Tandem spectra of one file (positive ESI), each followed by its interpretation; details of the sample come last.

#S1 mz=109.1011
[67.0550] 1000 "C5H7+" | [53.0388] 321 "C4H5+" | [55.0534] 315 "C4H7+" | [41.0385] 244 "C3H5+" | [91.0544] 199 | [65.0380] 198 "C5H5+"
[81.0702] 191 "C6H9+" | [79.0535] 191 "C6H7+" | [69.0682] 163 | [43.0540] 132 "C3H7+"
Assignment: The ion is C8H13+. (p = 0.99).

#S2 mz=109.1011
[67.0536] 1000 "C5H7+" | [69.0697] 349 "C5H9+" | [81.0475] 264 | [80.0610] 209 | [55.0534] 189 "C4H7+" | [81.0689] 174 "C6H9+"
[94.0398] 146 | [65.0388] 143 "C5H5+" | [80.9370] 143 | [41.0387] 115 "C3H5+"
Assignment: The ion is C8H13+. (p = 0.97).

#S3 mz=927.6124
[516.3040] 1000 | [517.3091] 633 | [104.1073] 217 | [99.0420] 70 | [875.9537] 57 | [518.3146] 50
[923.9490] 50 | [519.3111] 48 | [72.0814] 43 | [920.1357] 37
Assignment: No confident match or formula.

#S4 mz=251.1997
[95.0852] 1000 "C7H11+" | [67.0533] 660 "C5H7+" | [81.0696] 540 "C6H9+" | [79.0535] 413 "C6H7+" | [55.0173] 405 "C3H3O+" | [107.0837] 316
[121.0661] 305 | [121.0994] 286 | [109.0995] 253 | [98.9826] 238
Assignment: The ion is C16H27O2+. (p = 1.00).
Structure candidates for C16H26O2 [M+H]+, most likely first: Sclareolide, CC1(C)CCCC2(C)C1CCC1(C)OC(=O)CC12 (0.06); something else (0.94)

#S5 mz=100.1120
[55.0538] 1000 "C4H7+" | [44.0490] 544 "C2H6N+" | [71.9288] 476 | [72.9367] 219 | [72.0801] 213 "C4H10N+" | [100.1098] 139
[55.9335] 114 | [58.0280] 91 | [85.0869] 75 | [71.0614] 71
Assignment: Likely formula C6H13N ([M+H]+, ion C6H14N+). (p = 0.95).
Structure candidates for C6H13N [M+H]+, most likely first: CC1CCCCN1 (0.23); 4-Methylpiperidine, CC1CCNCC1 (0.06); Hexamethyleneimine, C1CCCNCC1 (0.05); Cyclohexylamine, NC1CCCCC1 (0.05); something else (0.61)

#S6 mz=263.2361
[67.0542] 1000 "C5H7+" | [81.0701] 778 "C6H9+" | [95.0863] 721 "C7H11+" | [69.0700] 544 "C5H9+" | [147.1182] 511 | [109.1016] 503 "C8H13+"
[41.0382] 280 "C3H5+" | [71.0859] 252 "C5H11+" | [161.1321] 207 "C12H17+" | [79.0556] 168
Assignment: The ion is C18H31O+. (p = 1.00).

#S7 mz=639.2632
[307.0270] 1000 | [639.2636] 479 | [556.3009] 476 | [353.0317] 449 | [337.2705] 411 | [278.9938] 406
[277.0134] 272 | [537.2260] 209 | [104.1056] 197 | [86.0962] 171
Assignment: Unassigned.

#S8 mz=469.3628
[129.1014] 1000 "C6H13N2O+" | [84.0811] 604 "C5H10N+" | [405.3432] 559 | [451.3511] 502 "C26H47N2O4+" | [130.0862] 322 "C6H12NO2+" | [469.3623] 215 "precursor"
[433.3364] 195 | [406.3474] 167 | [250.2517] 137 "C17H32N+" | [184.0723] 110 "C9H12O4+•"
Assignment: Likely formula C26H48N2O5 ([M+H]+, ion C26H49N2O5+). (p = 0.92).

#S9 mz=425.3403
[165.0899] 1000 "C10H13O2+" | [137.1317] 211 "C10H17+" | [81.0701] 156 "C6H9+" | [97.1008] 143 "C7H13+" | [123.1150] 124 | [425.3399] 121 "precursor"
[85.0290] 94 "C4H5O2+" | [205.1969] 74 | [371.2885] 69 | [109.1007] 68 "C8H13+"
Assignment: Likely formula C29H44O2 ([M+H]+, ion C29H45O2+). Likely class: Prenol lipids. (p = 0.90).
Structure candidates for C29H44O2 [M+H]+, most likely first: alpha-Tocotrienol, CC(C)=CCCC(C)=CCCC(C)=CCCC1(C)CCc2c(C)c(O)c(C)c(C)c2O1 (0.46); C=C(C)CCCC(C)=CCCC(C)=CCCC1(C)CCc2c(C)c(O)c(C)c(C)c2O1 (0.10); COc1cc2c(c(C)c1C)OC(C)(CCC=C(C)CCC=C(C)CCC=C(C)C)CC2 (0.06); CC(C)=CCCC(C)=CCCC(C)=CCCC(C)=CCc1c(C)c(O)c(C)c(C)c1O (0.04); CC(=CCCC(C)=CCCC1(C)CCc2c(C)c(O)c(C)c(C)c2O1)CC=CC(C)C (0.03); something else (0.31)

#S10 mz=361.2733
[81.0700] 1000 "C6H9+" | [67.0550] 958 "C5H7+" | [57.0337] 781 "C3H5O+" | [79.0554] 770 | [95.0854] 692 "C7H11+" | [93.0696] 653 "C7H9+"
[119.0859] 575 "C9H11+" | [55.0181] 421 "C3H3O+" | [105.0693] 412 "C8H9+" | [69.0695] 393 "C5H9+"
Assignment: The ion is C23H37O3+. (p = 1.00).

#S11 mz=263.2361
[109.1006] 1000 "C8H13+" | [95.0848] 899 "C7H11+" | [67.0543] 628 "C5H7+" | [69.0697] 473 "C5H9+" | [105.0694] 379 "C8H9+" | [81.0695] 369 "C6H9+"
[185.0707] 254 | [145.1015] 207 | [133.0988] 201 | [43.0539] 192 "C3H7+"
Assignment: The ion is C18H31O+. (p = 1.00).

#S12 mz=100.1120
[44.0501] 1000 "C2H6N+" | [72.0815] 635 "C4H10N+" | [55.0543] 545 "C4H7+" | [72.9373] 479 | [83.0858] 323 "C6H11+" | [71.9292] 303
[100.1108] 186 "precursor" | [44.0128] 142 | [69.0325] 140 | [55.9340] 118
Assignment: Likely formula C6H13N ([M+H]+, ion C6H14N+). (p = 0.94).
Structure candidates for C6H13N [M+H]+, most likely first: CC1CCCCN1 (0.23); 4-Methylpiperidine, CC1CCNCC1 (0.06); Hexamethyleneimine, C1CCCNCC1 (0.05); Cyclohexylamine, NC1CCCCC1 (0.05); something else (0.61)

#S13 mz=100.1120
[44.0500] 1000 "C2H6N+" | [55.0543] 562 "C4H7+" | [71.9292] 351 | [72.9372] 229 | [58.0283] 119 | [83.0859] 113 "C6H11+"
[70.0634] 111 | [58.9420] 86 | [72.0805] 79 "C4H10N+" | [41.0399] 39
Assignment: Likely formula C6H13N ([M+H]+, ion C6H14N+). (p = 0.96).
Structure candidates for C6H13N [M+H]+, most likely first: CC1CCCCN1 (0.23); 4-Methylpiperidine, CC1CCNCC1 (0.06); Hexamethyleneimine, C1CCCNCC1 (0.05); Cyclohexylamine, NC1CCCCC1 (0.05); something else (0.61)

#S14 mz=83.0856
[55.0545] 1000 "C4H7+" | [41.0388] 432 "C3H5+" | [43.0538] 276 "C3H7+" | [67.0547] 218 "C5H7+" | [54.9470] 77 | [53.9399] 77
[65.0388] 47
Assignment: The ion is C6H11+. (p = 0.94).

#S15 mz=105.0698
[77.0387] 1000 "C6H5+" | [51.0228] 449 "C4H3+" | [79.0546] 206 "C6H7+" | [103.0541] 129 | [60.0806] 100 | [61.0836] 42
[59.9300] 42 | [105.0704] 38 "precursor" | [63.0074] 31 | [59.0677] 28
Assignment: The ion is C8H9+. (p = 1.00).

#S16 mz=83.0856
[55.0548] 1000 "C4H7+" | [41.0386] 618 "C3H5+" | [54.9468] 340 | [53.0387] 303 "C4H5+" | [53.0637] 24
Assignment: The ion is C6H11+. (p = 0.94).

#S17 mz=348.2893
[62.0592] 1000 "C2H8NO+" | [93.0690] 502 "C7H9+" | [57.0717] 480 | [44.0497] 424 "C2H6N+" | [130.0856] 366 "C6H12NO2+" | [133.0995] 339
[79.0527] 287 | [307.2594] 256 | [192.1785] 245 | [331.2516] 235
Assignment: Fragments are those of a N-acylethanolamine. Mass fits NAE 20:4, C22H37NO2, as [M+H]+. The chain is known only by its carbons and double bonds.

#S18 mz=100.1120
[44.0500] 1000 "C2H6N+" | [55.0544] 713 "C4H7+" | [72.9375] 560 | [72.0804] 359 "C4H10N+" | [100.1122] 303 "precursor" | [83.0831] 243
[71.9287] 167 | [55.9341] 163 | [58.0292] 162 | [41.0388] 154 "C3H5+"
Assignment: Likely formula C6H13N ([M+H]+, ion C6H14N+). (p = 0.96).
Structure candidates for C6H13N [M+H]+, most likely first: CC1CCCCN1 (0.23); 4-Methylpiperidine, CC1CCNCC1 (0.06); Hexamethyleneimine, C1CCCNCC1 (0.05); Cyclohexylamine, NC1CCCCC1 (0.05); something else (0.61)

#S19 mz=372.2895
[62.0603] 1000 "C2H8NO+" | [44.0500] 215 "C2H6N+" | [131.0841] 138 | [91.0536] 134 "C7H7+" | [69.0703] 118 "C5H9+" | [93.0688] 107 "C7H9+"
[46.0648] 83 "C2H8N+" | [79.0527] 82 | [121.1006] 82 "C9H13+" | [55.0549] 80 "C4H7+"
Assignment: N-acylethanolamine; NAE 22:6; C24H37NO2; [M+H]+. Double-bond position and branching are not determined.

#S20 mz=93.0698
[77.0386] 1000 "C6H5+" | [51.0235] 296 "C4H3+" | [53.0386] 206 "C4H5+" | [91.0530] 199 | [65.0380] 198 "C5H5+" | [63.0222] 87 "C5H3+"
[52.0313] 76 | [93.0689] 75 "precursor" | [41.0379] 52 "C3H5+" | [78.0451] 48
Assignment: The ion is C7H9+. (p = 1.00).

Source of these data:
Source: Homo sapiens
MS platform: 6545 Q-TOF LC/MS
Study: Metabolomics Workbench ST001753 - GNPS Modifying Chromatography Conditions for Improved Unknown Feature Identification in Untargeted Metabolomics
